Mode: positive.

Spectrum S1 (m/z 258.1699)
Top (above 50% of base peak): [58.0658, 74.0970, 95.0859 [C7H11+]]
High (20-50%): [76.0762, 81.0704 [C6H9+], 137.0961 [C9H13O+], 240.1589, 242.1752]
Mid (5-20%): [57.0707 [C4H9+], 67.0549 [C5H7+], 69.0340 [C4H5O+], 69.0705 [C5H9+], 85.0653 [C5H9O+], 91.0546 [C7H7+], 93.0700 [C7H9+], 107.0859 [C8H11+], 109.1016 [C8H13+], 119.0853 [C9H11+], 120.0563, 121.1015 [C9H13+], 123.0807 [C8H11O+], 141.0913 [C8H13O2+], 155.1067 [C9H15O2+], 165.0909 [C10H13O2+ (C3H11NO2 lost)], 201.1110, 224.1645, 229.1176, 243.1785]
Annotation: Composition C13H24NO4+; not identified further. It comes off at 3.3 min.

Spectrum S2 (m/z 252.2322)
Top (above 50% of base peak): [112.1123 [C7H14N+], 194.1903 [C13H24N+ (C3H6O lost)], 252.2321 [C16H30NO+ precursor]]
Mid (5-20%): [55.0550 [C4H7+], 59.0498 [C3H7O+], 69.0706 [C5H9+], 81.0705 [C6H9+], 83.0861 [C6H11+], 93.0703 [C7H9+], 95.0859 [C7H11+], 113.1161, 170.1541 [C10H20NO+ (C6H10 lost)], 195.1933]
Low (below 5%): [57.0705, 67.0548, 69.0340, 71.0497, 85.0653 [C5H9O+], 95.0494 [C6H7O+], 97.0651 [C6H9O+], 107.0859 [C8H11+], 119.0854 [C9H11+], 121.1014, 123.0803 [C8H11O+], 133.1012, 135.0805, 193.1210, 249.0909]
Annotation: C16H30NO+; most likely C16H29NO as [M+H]+. No structure assigned. It comes off at 3.3 min.
Chance of each structure for C16H29NO [M+H]+: 0.36 4-(dicyclohexylamino)butan-2-one, CC(=O)CCN(C1CCCCC1)C1CCCCC1; 0.64 none of these

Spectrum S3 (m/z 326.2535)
Top (above 50% of base peak): [59.0498 [C3H7O+], 74.0970]
High (20-50%): [117.0911 [C6H13O2+]]
Mid (5-20%): [57.0342 [C3H5O+], 57.0706 [C4H9+], 218.1042]
Low (below 5%): [60.0531, 81.0701, 98.9842, 123.1169, 132.1015, 154.1223 [C9H16NO+], 175.1325]
Annotation: Composition C15H36NO6+; not identified further. Likely class: Organooxygen compounds. It comes off at 3.4 min.

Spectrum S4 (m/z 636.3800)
Top (above 50% of base peak): [73.0290 [C3H5O2+], 89.0601 [C4H9O2+]]
High (20-50%): [133.0859 [C6H13O3+]]
Mid (5-20%): [87.0445 [C4H7O2+]]
Low (below 5%): [74.0322, 177.1125 [C8H17O4+]]
Annotation: C27H58NO15+; most likely C27H54O15 as [M+NH4]+. No structure assigned. It comes off at 3.4 min.
Chance of each structure for C27H54O15 [M+NH4]+: 0.16 O=C(O)CCOCCOCCOCCOCCOCCOCCOCCOCCOCCOCCOCCOCCO; 0.11 O=COCCOCCOCCOCCOCCOCCOCCOCCOCCOCCOCCOCCOCCO (in silico); 0.07 COC(=O)COCCOCCOCCOCCOCCOCCOCCOCCOCCOCCOCCOCCO; 0.66 none of these

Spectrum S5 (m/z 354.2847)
Top (above 50% of base peak): [59.0498 [C3H7O+]]
High (20-50%): [74.0970, 117.0912 [C6H13O2+]]
Mid (5-20%): [57.0342 [C3H5O+], 89.0602 [C4H9O2+], 91.0578]
Low (below 5%): [57.0705, 60.0531, 73.0476, 133.0857 [C6H13O3+], 175.1328 [C9H19O3+], 216.1230]
Annotation: Composition C17H40NO6+; not identified further. It comes off at 3.4 min.

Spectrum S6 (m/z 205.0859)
Top (above 50% of base peak): [121.0285 [C7H5O2+ (C5H8O lost)], 177.0909 [C11H13O2+ (CO lost)]]
Mid (5-20%): [69.0341 [C4H5O+], 122.0318, 178.0944, 205.0857 [C12H13O3+ precursor]]
Low (below 5%): [184.9692]
Annotation: Composition C12H13O3+; not identified further. It comes off at 3.4 min.

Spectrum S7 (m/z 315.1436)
Top (above 50% of base peak): [74.0970, 133.0649 [C9H9O+]]
Mid (5-20%): [69.0341 [C4H5O+], 134.0683]
Low (below 5%): [57.0706 [C4H9+], 75.1005, 83.0497, 129.0547 [C6H9O3+], 140.1069]
Annotation: C15H23O7+; most likely C15H22O7 as [M+H]+. No structure assigned. It comes off at 3.4 min.

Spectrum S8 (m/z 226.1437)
Top (above 50% of base peak): [79.0184 [C5H3O+], 88.0761, 121.0649 [C8H9O+]]
High (20-50%): [70.0657]
Mid (5-20%): [91.0547 [C7H7+], 93.0703 [C7H9+], 114.0552, 122.0683, 165.0907 [C10H13O2+ (C2H7NO lost)], 168.1382 [C10H18NO+ (C2H2O2 lost)], 208.1331 [C12H18NO2+ (H2O lost)], 226.1436 [C12H20NO3+ precursor]]
Low (below 5%): [67.0548, 71.0498, 81.0703 [C6H9+], 89.0794, 95.0497 [C6H7O+], 97.0651 [C6H9O+], 105.0450, 109.1015, 123.0806 [C8H11O+], 210.1490]
Annotation: Composition C12H20NO3+; not identified further. It comes off at 3.4 min.

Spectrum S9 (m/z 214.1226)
Top (above 50% of base peak): [214.1226 [C14H16NO+ precursor]]
High (20-50%): [186.0913 [C12H12NO+ (C2H4 lost)]]
Mid (5-20%): [95.0859 [C7H11+], 187.0945]
Low (below 5%): [57.0341 [C3H5O+], 67.0549 [C5H7+], 69.0705 [C5H9+], 71.0497 [C4H7O+], 81.0705 [C6H9+], 83.0860 [C6H11+], 93.0704 [C7H9+], 95.0495 [C6H7O+], 109.1016 [C8H13+], 111.0442, 113.0964, 119.0855 [C9H11+ (C5H5NO lost)], 120.0559, 121.1015 [C9H13+ (C5H3NO lost)], 133.1012 [C10H13+ (C4H3NO lost)], 139.1115, 141.0005, 151.1116, 154.1219, 155.0700, 155.1066, 161.0961 [C11H13O+ (C3H3N lost)], 181.1224, 185.0835]
Annotation: Composition C14H16NO+; not identified further. It comes off at 3.4 min.

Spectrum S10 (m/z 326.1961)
Top (above 50% of base peak): [74.0970]
Mid (5-20%): [57.0705 [C4H9+], 59.0499 [C3H7O+]]
Low (below 5%): [75.1003, 117.0911]
Annotation: Composition C17H28NO5+; not identified further. This ion alone may not settle the call. It comes off at 3.4 min.

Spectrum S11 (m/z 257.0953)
Top (above 50% of base peak): [184.0062 [C7H6NO3S+ (C4H11N lost)], 240.0686]
Mid (5-20%): [57.0705 [C4H9+], 74.0970 [C4H12N+], 120.0445 [C7H6NO+], 185.0094, 241.0718]
Low (below 5%): [121.0286 [C7H5O2+], 186.0011, 242.0645]
Annotation: C11H17N2O3S+; most likely C11H16N2O3S as [M+H]+. No structure assigned. It comes off at 3.5 min.

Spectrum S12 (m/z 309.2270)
Top (above 50% of base peak): [59.0498 [C3H7O+]]
Mid (5-20%): [57.0342 [C3H5O+], 74.0970, 117.0911 [C6H13O2+]]
Low (below 5%): [60.0531]
Annotation: C15H33O6+; most likely C15H32O6 as [M+H]+. No structure assigned. It comes off at 3.5 min.
Chance of each structure for C15H32O6 [M+H]+: 0.28 PPG (5), CC(O)COC(C)COC(C)COC(C)COC(C)CO; 0.08 CC(O)COCC(C)OC(C)COCC(C)OC(C)CO; 0.04 CC(O)COC(C)COCC(C)OCC(C)OCC(C)O; 0.03 OCCCOCCCOCCCOCCCOCCCO; 0.57 none of these

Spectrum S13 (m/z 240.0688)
Top (above 50% of base peak): [184.0061 [C7H6NO3S+ (C4H8 lost)]]
High (20-50%): [57.0705 [C4H9+], 240.0685 [C11H14NO3S+ precursor]]
Mid (5-20%): [120.0445 [C7H6NO+], 185.0092]
Low (below 5%): [121.0285, 130.0399, 186.0013]
Annotation: C11H14NO3S+; most likely C11H13NO3S as [M+H]+. No structure assigned. It comes off at 3.5 min.

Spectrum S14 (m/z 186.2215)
Top (above 50% of base peak): [186.2215 [C12H28N+ precursor]]
Mid (5-20%): [57.0705 [C4H9+], 130.1591 [C8H20N+ (C4H8 lost)]]
Low (below 5%): [55.9350, 67.0549, 69.0704 [C5H9+], 74.0970 [C4H12N+], 81.0703, 128.1435 [C8H18N+ (C4H10 lost)], 131.1626, 143.0851, 145.1006, 161.0958, 165.9820, 168.1379]
Annotation: Composition C12H28N+; not identified further. Likely class: Organonitrogen compounds. It comes off at 3.5 min.

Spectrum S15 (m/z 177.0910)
Top (above 50% of base peak): [121.0286 [C7H5O2+ (C4H8 lost)]]
High (20-50%): [55.0185 [C3H3O+], 105.0700 [C8H9+ (C3H4O2 lost)], 133.0648 [C9H9O+ (C2H4O lost)], 133.1012 [C10H13+ (CO2 lost)], 177.0910 [C11H13O2+ precursor]]
Mid (5-20%): [57.0343 [C3H5O+], 59.0499 [C3H7O+], 79.0547 [C6H7+ (C5H6O2 lost)], 91.0546 [C7H7+ (C4H6O2 lost)], 93.0704 [C7H9+ (C4H4O2 lost)], 95.0498 [C6H7O+ (C5H6O lost)], 95.0859 [C7H11+ (C4H2O2 lost)], 107.0861 [C8H11+ (C3H2O2 lost)], 109.0652 [C7H9O+ (C4H4O lost)], 119.0493 [C8H7O+ (C3H6O lost)], 119.0857 [C9H11+ (C2H2O2 lost)], 121.0649 [C8H9O+ (C3H4O lost)], 121.1014 [C9H13+ (C2O2 lost)], 122.0317, 135.0805 [C9H11O+ (C2H2O lost)], 137.0962, 147.0441 [C9H7O2+ (C2H6 lost)], 149.0121, 151.0753 [C9H11O2+ (C2H2 lost)], 151.1118, 161.0961, 174.9850]
Annotation: Composition C11H13O2+; not identified further. It comes off at 3.5 min.
Chance of each structure for C11H14O3 [M+H-H2O]+: 0.30 Butyl paraben, CCCCOC(=O)c1ccc(O)cc1; 0.70 none of these

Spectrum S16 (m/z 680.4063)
Top (above 50% of base peak): [73.0290 [C3H5O2+], 89.0601 [C4H9O2+]]
High (20-50%): [133.0859 [C6H13O3+]]
Mid (5-20%): [87.0446 [C4H7O2+]]
Low (below 5%): [73.0654, 74.0323, 177.1116]
Annotation: C29H62NO16+; most likely C29H58O16 as [M+NH4]+. No structure assigned. It comes off at 3.5 min.
Chance of each structure for C29H58O16 [M+NH4]+: 0.18 O=COCCOCCOCCOCCOCCOCCOCCOCCOCCOCCOCCOCCOCCOCCO (in silico); 0.07 O=C(O)CCOCCOCCOCCOCCOCCOCCOCCOCCOCCOCCOCCOCCOCCO; 0.04 COC(=O)COCCOCCOCCOCCOCCOCCOCCOCCOCCOCCOCCOCCOCCO; 0.71 none of these

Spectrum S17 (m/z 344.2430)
Top (above 50% of base peak): [74.0970 [C4H12N+]]
Mid (5-20%): [57.0706 [C4H9+], 273.1672]
Low (below 5%): [75.1004, 109.0649, 132.1016 [C6H14NO2+], 151.0757]
Annotation: Composition C18H34NO5+; not identified further. It comes off at 3.5 min.

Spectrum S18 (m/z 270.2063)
Top (above 50% of base peak): [98.0968 [C6H12N+]]
High (20-50%): [74.0970 [C4H12N+], 212.1643 [C12H22NO2+ (C3H6O lost)], 249.9648]
Mid (5-20%): [57.0706 [C4H9+], 58.0659 [C3H8N+], 67.0548 [C5H7+], 69.0706 [C5H9+], 81.0703 [C6H9+], 83.0858 [C6H11+], 95.0858 [C7H11+], 97.0651 [C6H9O+], 99.1001, 111.0805 [C7H11O+], 132.1019 [C6H14NO2+], 139.0750 [C8H11O2+], 140.1070 [C8H14NO+], 168.1381 [C10H18NO+], 194.1535, 247.9693, 270.2064 [C15H28NO3+ precursor]]
Low (below 5%): [85.0652, 93.0703, 100.0760 [C5H10NO+], 107.0854 [C8H11+], 109.1012 [C8H13+], 213.1665, 248.9694]
Annotation: Composition C15H28NO3+; not identified further. It comes off at 3.5 min.
Chance of each structure for C15H27NO3 [M+H]+: 0.42 1-(octanoylamino)cyclohexane-1-carboxylic acid, CCCCCCCC(=O)NC1(C(=O)O)CCCCC1; 0.58 none of these

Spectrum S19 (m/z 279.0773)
Top (above 50% of base peak): [279.0775 [C11H16N2NaO3S+ precursor]]
High (20-50%): [59.0498 [C3H7O+], 74.0970 [C4H12N+], 81.0703 [C6H9+], 87.0446 [C4H7O2+], 133.0648 [C9H9O+], 217.8116]
Mid (5-20%): [57.0342 [C3H5O+], 57.0707 [C4H9+], 67.0550 [C5H7+], 69.0706 [C5H9+], 71.0499 [C4H7O+], 85.0655 [C5H9O+], 93.0703 [C7H9+], 95.0493 [C6H7O+], 95.0859 [C7H11+], 105.0704 [C8H9+], 107.0858 [C8H11+], 109.0654 [C7H9O+], 109.1015 [C8H13+], 121.1010 [C9H13+], 135.0806 [C9H11O+], 149.0233 [C8H5O3+], 151.0751 [C9H11O2+], 175.1115, 207.1019, 221.1166, 266.9979]
Annotation: C11H16N2NaO3S+; most likely C11H16N2O3S as [M+Na]+. No structure assigned. This ion alone may not settle the call. It comes off at 3.6 min.

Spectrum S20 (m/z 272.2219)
Top (above 50% of base peak): [74.0970 [C4H12N+]]
High (20-50%): [69.0705 [C5H9+], 168.1382 [C10H18NO+]]
Mid (5-20%): [57.0705 [C4H9+], 58.0658 [C3H8N+], 75.1003, 81.0704 [C6H9+], 83.0860 [C6H11+], 95.0858 [C7H11+], 98.0968 [C6H12N+], 107.0495 [C7H7O+], 109.1013 [C8H13+], 112.0759 [C6H10NO+], 115.0391 [C5H7O3+], 126.0912 [C7H12NO+], 147.0804 [C10H11O+], 173.0963, 200.9845, 229.1587, 244.0264]
Low (below 5%): [83.0495 [C5H7O+], 97.0651 [C6H9O+], 114.0913 [C6H12NO+], 121.0645 [C8H9O+], 133.0495, 133.0647 [C9H9O+], 156.1016 [C8H14NO2+], 159.0802]
Annotation: Composition C15H30NO3+; not identified further. It comes off at 3.7 min.

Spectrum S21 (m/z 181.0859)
Top (above 50% of base peak): [57.0341 [C3H5O+]]
High (20-50%): [83.0860 [C6H11+ (C4H2O3 lost)], 100.1124]
Mid (5-20%): [55.0549 [C4H7+], 69.0705 [C5H9+], 72.9377, 81.0703 [C6H9+], 93.0703 [C7H9+ (C3H4O3 lost)], 95.0859 [C7H11+ (C3H2O3 lost)], 113.9638, 119.0856 [C9H11+ (CH2O3 lost)], 121.1013, 123.0806 [C8H11O+ (C2H2O2 lost)], 131.9742, 163.0754 [C10H11O2+ (H2O lost)], 181.0858 [C10H13O3+ precursor]]
Low (below 5%): [58.0375, 67.0548, 79.0547, 90.9481, 97.0651, 105.0701 [C8H9+ (C2H4O3 lost)], 107.0494, 107.0858 [C8H11+ (C2H2O3 lost)], 137.0959, 141.9584, 159.9691, 163.1113]
Annotation: C10H13O3+; most likely C10H12O3 as [M+H]+. No structure assigned. It comes off at 3.8 min.

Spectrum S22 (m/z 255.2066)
Top (above 50% of base peak): [196.1695 [C12H22NO+ (C2H5NO lost)]]
Mid (5-20%): [81.0704 [C6H9+], 95.0859 [C7H11+], 197.1729, 213.1961 [C12H25N2O+ (C2H2O lost)], 238.1799]
Low (below 5%): [56.0502 [C3H6N+], 67.0549, 239.1835]
Annotation: Composition C14H27N2O2+; not identified further. It comes off at 3.8 min.

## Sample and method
Source given for the study: environmental samples
Mass spectrometer: Q Exactive HF
Preparation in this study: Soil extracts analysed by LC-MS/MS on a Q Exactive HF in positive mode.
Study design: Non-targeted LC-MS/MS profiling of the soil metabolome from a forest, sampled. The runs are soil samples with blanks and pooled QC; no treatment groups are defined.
Method: positive mode LC-MS/MS, Q Exactive HF
Setting: forest
Material: forest soil
Project: Tuebingen Forest Soil Meta-Metabolome
